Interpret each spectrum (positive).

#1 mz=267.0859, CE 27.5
53.0394	4
69.0342	9	C4H5O+
79.0548	8	C6H7+
81.0340	8	C5H5O+
85.0289	11	C4H5O2+
95.0496	7
105.0337	100	C7H5O+
109.0286	4
123.0441	11
127.0389	4	C6H7O3+
249.0754	4	C13H13O5+ (H2O lost)
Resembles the [M+H]+ spectrum of 4,6-O-Benzylidene-D-glucopyranose (OC1OC2COC(c3ccccc3)OC2C(O)C1O, m/z 269.1020); the precursor differs by -H2. Likely C13H14O6, observed as [M+H]+. Treat the relationship as a lead only. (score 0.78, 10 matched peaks).

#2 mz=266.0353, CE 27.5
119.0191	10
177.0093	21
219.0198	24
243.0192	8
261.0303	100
No annotation.

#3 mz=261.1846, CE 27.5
81.0703	4
93.0703	5	C7H9+
95.0860	5	C7H11+
105.0701	5	C8H9+
107.0857	8	C8H11+
109.1015	4	C8H13+
119.0856	12	C9H11+
121.1013	5	C9H13+
131.0853	5	C10H11+
133.1011	4	C10H13+
145.1010	14	C11H13+
159.1167	10	C12H15+
173.1324	6	C13H17+ (C4H8O2 lost)
215.1792	100	C16H23+ (CH2O2 lost)
261.1846	55	C17H25O2+ precursor
The ion is C17H25O2+. Estimated probability 1.00.

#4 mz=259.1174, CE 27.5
69.0342	4
69.0706	3
87.0810	3
97.0288	12	C5H5O2+
106.0414	4
114.0915	9
123.0441	9	C7H7O2+
127.0753	3
134.0363	5
138.0311	5
140.0466	9
141.0543	5	C7H9O3+
149.0231	6
152.0467	6
155.0700	11	C8H11O3+
167.0702	100	C9H11O3+ (C3H8O3 lost)
170.0572	49	C8H10O4+•
231.0645	4
C12H19O6+; most likely C12H18O6 as [M+H]+. No structure assigned. Estimated probability 0.97.
Chance of each structure for C12H18O6 [M+H]+: 3-[4-(hydroxymethyl)-2,6-dimethoxyphenoxy]propane-1,2-diol, COc1cc(CO)cc(OC)c1OCC(O)CO (28%) | [4-methoxy-3,5-bis(methoxymethoxy)phenyl]methanol, COCOc1cc(CO)cc(OCOC)c1OC (4%) | COc1cc(CO)cc(OC)c1OC(CO)CO (in silico) (3%) | something else (65%)

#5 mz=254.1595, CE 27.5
57.0344	6	C3H5O+
61.0292	10	C2H5O2+
69.0342	17	C4H5O+
71.0497	4
73.0289	4	C3H5O2+
81.0340	7	C5H5O+
85.0290	100	C4H5O2+
91.0395	8	C3H7O3+
97.0288	18	C5H5O2+
98.9846	19
102.0551	5
109.0285	8	C6H5O2+
121.0287	10	C7H5O2+
127.0391	25	C6H7O3+
145.0495	50
163.0600	16
208.0968	4
236.0913	4
C10H24NO6+; most likely C10H20O6 as [M+NH4]+. No structure assigned. Estimated probability 0.95.
Chance of each structure for C10H20O6 [M+NH4]+: Butyl-a-glucopyranoside, CCCCOC1OC(CO)C(O)C(O)C1O (29%) | 2-butan-2-yloxy-6-(hydroxymethyl)oxane-3,4,5-triol, CCC(C)OC1OC(CO)C(O)C(O)C1O (9%) | 2-(hydroxymethyl)-6-(2-methylpropoxy)oxane-3,4,5-triol, CC(C)COC1OC(CO)C(O)C(O)C1O (7%) | n-butyl-beta-d-fructopyranoside, CCCCOC1(CO)OCC(O)C(O)C1O (3%) | something else (52%)

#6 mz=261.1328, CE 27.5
55.0550	100	C4H7+
57.0343	7	C3H5O+
69.0342	10	C4H5O+
71.0499	9	C4H7O+
73.0291	10	C3H5O2+
79.0548	23	C6H7+
81.0704	85	C6H9+
83.0860	43	C6H11+
85.0289	33	C4H5O2+
97.0288	14	C5H5O2+
98.9846	9
99.0807	24	C6H11O+
107.0494	8	C7H7O+
115.0393	6	C5H7O3+
127.0390	8	C6H7O3+
133.0493	16	C5H9O4+
135.0439	13	C8H7O2+
145.0499	6	C6H9O4+
The ion is C12H21O6+. Estimated probability 1.00.

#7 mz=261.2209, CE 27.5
67.0549	25	C5H7+
79.0548	35	C6H7+
81.0704	30	C6H9+
91.0547	16	C7H7+
93.0703	50	C7H9+
95.0859	24	C7H11+
105.0702	12	C8H9+
107.0858	32	C8H11+
109.1014	9	C8H13+
119.0857	12	C9H11+
121.1012	30	C9H13+
131.0855	10	C10H11+
135.1167	25	C10H15+
145.1009	12	C11H13+
149.1323	18	C11H17+
163.1480	13	C12H19+ (C6H10O lost)
243.2105	25	C18H27+ (H2O lost)
261.2210	100	C18H29O+ precursor
The ion is C18H29O+. Estimated probability 1.00.

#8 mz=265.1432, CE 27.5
69.0342	22	C4H5O+
81.0340	35	C5H5O+
91.0547	25	C7H7+
95.0496	27	C6H7O+
105.0702	35	C8H9+
119.0857	39	C9H11+
121.0285	100	C7H5O2+
121.0649	25	C8H9O+
131.0855	23	C10H11+
135.0804	35	C9H11O+
147.0803	23	C10H11O+
159.0804	21	C11H11O+
159.1168	22	C12H15+
175.0752	40	C11H11O2+ (C4H10O2 lost)
187.1116	22	C13H15O+ (C2H6O3 lost)
203.1066	25	C13H15O2+ (C2H6O2 lost)
247.1320	28
265.1428	55	C15H21O4+ precursor
The ion is C15H21O4+. Estimated probability 1.00.

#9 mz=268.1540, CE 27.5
164.0703	4
177.0782	20	C10H11NO2+•
206.1173	100	C12H16NO2+ (C2H6O2 lost)
250.1435	18	C14H20NO3+ (H2O lost)
268.1539	34	C14H22NO4+ precursor
Ion formula probably C14H22NO4+. Estimated probability 0.67.

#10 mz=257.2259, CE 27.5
67.0549	17	C5H7+
79.0548	9	C6H7+
81.0704	26	C6H9+
91.0546	9	C7H7+
93.0703	15	C7H9+
95.0859	26	C7H11+
105.0702	14	C8H9+
107.0858	12	C8H11+
109.1014	20	C8H13+
119.0857	11	C9H11+
121.1013	12	C9H13+
133.1011	13	C10H13+
135.1167	19	C10H15+
147.1166	29	C11H15+
149.1323	11	C11H17+
161.1323	25	C12H17+ (C7H12 lost)
175.1480	18	C13H19+ (C6H10 lost)
257.2260	100	C19H29+ precursor
The ion is C19H29+. Likely class: Steroids and steroid derivatives. Estimated probability 1.00.
Chance of each structure: Androstane-3,17-diol, CC12CCC3C(CCC4CC(O)CCC43C)C1CCC2O as [M+H-2H2O]+ (17%) | CC12CCCC1C1CC=C3CC(O)CCC3(C)C1CC2 as [M+H-H2O]+ (9%) | CC12CCCC=C1CCC1C2CCC2(C)C(O)CCC12 as [M+H-H2O]+ (9%) | something else (65%)

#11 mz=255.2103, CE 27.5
67.0549	10	C5H7+
81.0704	18	C6H9+
91.0547	9	C7H7+
93.0702	10	C7H9+
95.0860	10	C7H11+
105.0701	14	C8H9+
107.0858	7	C8H11+
109.1014	9	C8H13+
119.0856	8	C9H11+
121.1012	7	C9H13+
131.0854	11	C10H11+
133.1012	13	C10H13+
145.1010	21	C11H13+
147.1167	29	C11H15+
159.1167	35	C12H15+ (C7H12 lost)
161.1325	6	C12H17+ (C7H10 lost)
173.1324	16	C13H17+ (C6H10 lost)
255.2104	100	C19H27+ precursor
The ion is C19H27+. Likely class: Steroids and steroid derivatives. Estimated probability 1.00.
Chance of each structure for C19H30O2 [M+H-2H2O]+: CC12C=CCC1C1C(O)CC3CC(O)CCC3(C)C1CC2 (10%) | something else (90%)

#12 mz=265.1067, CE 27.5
81.0341	14	C5H5O+
103.0545	6	C8H7+
109.0287	9	C6H5O2+
115.0546	19	C9H7+
117.0701	43	C9H9+
121.0285	28	C7H5O2+
129.0700	5	C10H9+
145.0647	84	C10H9O+
155.0600	12
156.0568	18	C11H8O+•
157.0645	5	C11H9O+
173.0597	100	C11H9O2+ (C3H8O3 lost)
187.0751	5	C12H11O2+ (C2H6O3 lost)
190.0622	39	C11H10O3+•
203.0702	16	C12H11O3+ (C2H6O2 lost)
205.0858	92	C12H13O3+ (C2H4O2 lost)
217.0858	60	C13H13O3+ (CH4O2 lost)
235.0963	11	C13H15O4+ (CH2O lost)
The ion is C14H17O5+. Estimated probability 1.00.

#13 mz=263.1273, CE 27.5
69.0341	10	C4H5O+
81.0705	10	C6H9+
91.0546	10	C7H7+
97.0652	18	C6H9O+
105.0702	11	C8H9+
107.0857	15	C8H11+
119.0857	11	C9H11+
135.0803	100	C9H11O+
173.0960	11	C12H13O+ (C3H6O3 lost)
187.1117	29	C13H15O+ (C2H4O3 lost)
199.1114	19	C14H15O+ (CH2O2 + H2O lost)
203.1064	33	C13H15O2+ (C2H4O2 lost)
215.1065	23	C14H15O2+ (CH4O2 lost)
217.1223	22	C14H17O2+ (CH2O2 lost)
227.1060	17	C15H15O2+ (2 H2O lost)
233.1168	28	C14H17O3+ (CH2O lost)
245.1170	68	C15H17O3+ (H2O lost)
263.1277	30	C15H19O4+ precursor
The ion is C15H19O4+. Estimated probability 1.00.

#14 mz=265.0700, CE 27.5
53.0393	4	C4H5+
69.0341	6	C4H5O+
81.0340	39	C5H5O+
95.0495	4
97.0287	5	C5H5O2+
109.0286	15	C6H5O2+
111.0442	3
121.0284	100	C7H5O2+
139.0388	6	C7H7O3+
265.0702	30	C13H13O6+ precursor
The ion is C13H13O6+. Estimated probability 1.00.

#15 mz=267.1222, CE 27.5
79.0548	5	C6H7+
81.0340	9	C5H5O+
91.0547	6	C7H7+
105.0338	36	C7H5O+
128.0621	5
129.0699	13	C10H9+
131.0855	12	C10H11+
141.0695	5	C11H9+
144.0571	5
157.0648	6	C11H9O+
159.0803	20	C11H11O+
161.0963	5	C11H13O+
187.0751	11	C12H11O2+ (C2H8O3 lost)
189.0911	5	C12H13O2+ (C2H6O3 lost)
203.0698	5	C12H11O3+ (C2H8O2 lost)
204.0780	8
219.1022	6	C13H15O3+ (CH4O2 lost)
249.1119	100	C14H17O4+ (H2O lost)
C14H19O5+; most likely C14H18O5 as [M+H]+. No structure assigned. Estimated probability 0.92.

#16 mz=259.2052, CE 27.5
69.0706	35	C5H9+
71.0498	31	C4H7O+
85.0653	22	C5H9O+
95.0860	19	C7H11+
105.0702	24	C8H9+
107.0858	21	C8H11+
111.0807	19	C7H11O+
119.0856	61	C9H11+
123.1168	24	C9H15+
133.1013	40	C10H13+
135.0804	23	C9H11O+
145.1011	32	C11H13+
147.1166	20	C11H15+
159.1167	34	C12H15+
161.1322	40	C12H17+ (C6H10O lost)
175.1479	87	C13H19+ (C5H8O lost)
201.1637	30	C15H21+ (C3H6O lost)
259.2053	100	C18H27O+ precursor
The ion is C18H27O+. Likely class: Prenol lipids. Estimated probability 1.00.

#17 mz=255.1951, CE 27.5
55.0550	67	C4H7+
67.0549	40	C5H7+
69.0706	38	C5H9+
71.0499	38	C4H7O+
79.0549	43	C6H7+
81.0705	74	C6H9+
83.0498	54	C5H7O+
93.0703	56	C7H9+
95.0495	36	C6H7O+
95.0860	40	C7H11+
105.0702	52	C8H9+
107.0858	47	C8H11+
119.0858	34	C9H11+
121.1012	67	C9H13+
133.1010	73	C10H13+
151.1115	40	C10H15O+
219.1740	37	C15H23O+ (2 H2O lost)
237.1846	100	C15H25O2+ (H2O lost)
The ion is C15H27O3+. Estimated probability 0.99.

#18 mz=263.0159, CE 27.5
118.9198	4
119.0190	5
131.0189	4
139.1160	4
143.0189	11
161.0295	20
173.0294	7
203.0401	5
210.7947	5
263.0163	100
Not annotated.

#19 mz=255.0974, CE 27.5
57.0343	3	C3H5O+
73.0291	4	C3H5O2+
85.0289	3	C4H5O2+
106.0290	5	C6H4NO+
123.0554	100	C6H7N2O+
Putatively Nicotinamide riboside (C11H15N2O5, [M]+): NC(=O)c1ccc[n+](C2OC(CO)C(O)C2O)c1. Class: Organic oxygen compounds > Organooxygen compounds.

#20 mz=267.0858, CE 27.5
53.0394	4	C4H5+
69.0342	8	C4H5O+
79.0548	8	C6H7+
81.0341	7	C5H5O+
85.0289	13	C4H5O2+
95.0496	6	C6H7O+
105.0338	100	C7H5O+
109.0286	4	C6H5O2+
123.0441	11	C7H7O2+
127.0390	4	C6H7O3+
The ion is C13H15O6+. Likely class: Benzene and substituted derivatives. Estimated probability 1.00.
Chance of each structure: vacciniin, O=C(OCC1OC(O)C(O)C(O)C1O)c1ccccc1 as [M+H-H2O]+ (42%) | O=C(OC1C(CO)OC(O)C(O)C1O)c1ccccc1 as [M+H-H2O]+ (4%) | O=C(OC1C(O)C2COC(O2)C1O)c1ccccc1 as [M+H]+ (3%) | O=C(OC1C2OCC(O2)C(O)C1O)c1ccccc1 as [M+H]+ (3%) | O=C(OC1C2COC(O2)C(O)C1O)c1ccccc1 as [M+H]+ (3%) | something else (45%)

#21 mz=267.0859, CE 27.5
53.0394	4
69.0342	7	C4H5O+
79.0548	7	C6H7+
81.0341	14	C5H5O+
85.0289	9	C4H5O2+
95.0496	7
97.0287	3	C5H5O2+
105.0337	100	C7H5O+
109.0286	6
123.0441	8
127.0390	5	C6H7O3+
249.0756	7	C13H13O5+ (H2O lost)
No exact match. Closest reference: 4,6-O-Benzylidene-D-glucopyranose, OC1OC2COC(c3ccccc3)OC2C(O)C1O ([M+H]+ 269.1020), shifted by -2.0157 (-H2). That gives C13H14O6 ([M+H]+). Treat the relationship as a lead only. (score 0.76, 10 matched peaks).

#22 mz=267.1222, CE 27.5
69.0342	12	C4H5O+
79.0548	12	C6H7+
81.0341	19	C5H5O+
83.0497	10	C5H7O+
85.0289	11	C4H5O2+
95.0496	15	C6H7O+
105.0338	100	C7H5O+
123.0442	19	C7H7O2+
154.0259	10	C7H6O4+•
161.0960	8	C11H13O+
182.0208	15	C8H6O5+•
183.0650	27	C9H11O4+ (C5H8O lost)
197.0443	92	C9H9O5+ (C5H10 lost)
200.0312	9
217.0857	13	C13H13O3+ (CH6O2 lost)
234.0883	9
249.1118	24	C14H17O4+ (H2O lost)
267.1227	23	C14H19O5+ precursor
The ion is C14H19O5+. Estimated probability 0.99.

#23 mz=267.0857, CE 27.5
53.0394	4
69.0342	7	C4H5O+
79.0548	8
81.0340	5	C5H5O+
85.0289	11	C4H5O2+
95.0496	6
105.0337	100	C7H5O+
109.0285	4	C6H5O2+
123.0441	11	C7H7O2+
127.0390	4
Level 3: related to the [M+H-H2O]+ ion of Glucopyranose, 1-O-[(2E)-3-(2-hydroxyphenyl)-1-oxo-2-propen-1-yl]-, O=C(C=Cc1ccccc1O)OC1OC(CO)C(O)C(O)C1O, with -C2H2O (-42.0106 Da). That gives C13H15O6+. Treat the relationship as a lead only. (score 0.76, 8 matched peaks).

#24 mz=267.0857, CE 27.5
53.0394	4
69.0341	8	C4H5O+
79.0548	7	C6H7+
81.0340	6	C5H5O+
85.0289	12	C4H5O2+
95.0495	6	C6H7O+
105.0337	100	C7H5O+
109.0286	4
123.0440	10	C7H7O2+
127.0389	4
178.0621	4
249.0756	3
249.1122	6
The ion is C13H15O6+. Likely class: Benzene and substituted derivatives. Estimated probability 1.00.
Chance of each structure: vacciniin, O=C(OCC1OC(O)C(O)C(O)C1O)c1ccccc1 as [M+H-H2O]+ (42%) | O=C(OC1C(CO)OC(O)C(O)C1O)c1ccccc1 as [M+H-H2O]+ (4%) | O=C(OC1C(O)C2COC(O2)C1O)c1ccccc1 as [M+H]+ (3%) | O=C(OC1C2OCC(O2)C(O)C1O)c1ccccc1 as [M+H]+ (3%) | O=C(OC1C2COC(O2)C(O)C1O)c1ccccc1 as [M+H]+ (3%) | something else (45%)

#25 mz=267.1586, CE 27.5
55.0550	8	C4H7+
57.0343	20	C3H5O+
67.0549	11	C5H7+
79.0548	14	C6H7+
81.0341	100	C5H5O+
81.0704	13	C6H9+
83.0861	15	C6H11+
91.0547	17	C7H7+
93.0704	8	C7H9+
95.0496	22	C6H7O+
105.0338	18	C7H5O+
105.0702	14	C8H9+
119.0856	14	C9H11+
129.0698	8	C10H9+
157.1011	9	C12H13+
175.1116	10	C12H15O+ (C3H8O3 lost)
193.1222	22	C12H17O2+ (C3H6O2 lost)
267.1587	75	C15H23O4+ precursor
The ion is C15H23O4+. Estimated probability 0.99.

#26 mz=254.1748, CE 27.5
72.0815	8	C4H10N+
93.0704	7	C7H9+
103.0546	3
121.0649	100	C8H9O+
192.1381	64	C12H18NO+ (C2H6O2 lost)
236.1641	9	C14H22NO2+ (H2O lost)
254.1749	33	C14H24NO3+ precursor
C14H24NO3+; most likely C14H23NO3 as [M+H]+. No structure assigned. Likely class: Phenols. Estimated probability 0.99.

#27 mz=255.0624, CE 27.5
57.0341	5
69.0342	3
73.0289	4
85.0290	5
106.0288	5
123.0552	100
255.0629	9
Unknown.

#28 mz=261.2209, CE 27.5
67.0549	26	C5H7+
79.0548	31	C6H7+
81.0705	30	C6H9+
91.0547	18	C7H7+
93.0703	48	C7H9+
95.0860	24	C7H11+
105.0702	13	C8H9+
107.0858	33	C8H11+
109.1014	10	C8H13+
119.0856	11	C9H11+
121.1013	31	C9H13+
135.1167	24	C10H15+
145.1011	13	C11H13+
149.1324	20	C11H17+
163.1480	14	C12H19+ (C6H10O lost)
215.1792	17	C16H23+ (C2H6O lost)
243.2105	26	C18H27+ (H2O lost)
261.2210	100	C18H29O+ precursor
The ion is C18H29O+. Estimated probability 1.00.

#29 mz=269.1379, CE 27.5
79.0548	6	C6H7+
91.0546	4	C7H7+
95.0494	3
103.0546	4	C8H7+
105.0701	6	C8H9+
107.0494	49	C7H7O+
135.0803	16	C9H11O+
145.0283	3
154.0619	4
163.0751	22	C10H11O2+
167.0703	22	C9H11O3+
177.0545	6
180.0779	5
195.1014	100	C11H15O3+ (C3H6O2 lost)
C14H21O5+; most likely C14H20O5 as [M+H]+. No structure assigned. Estimated probability 0.99.
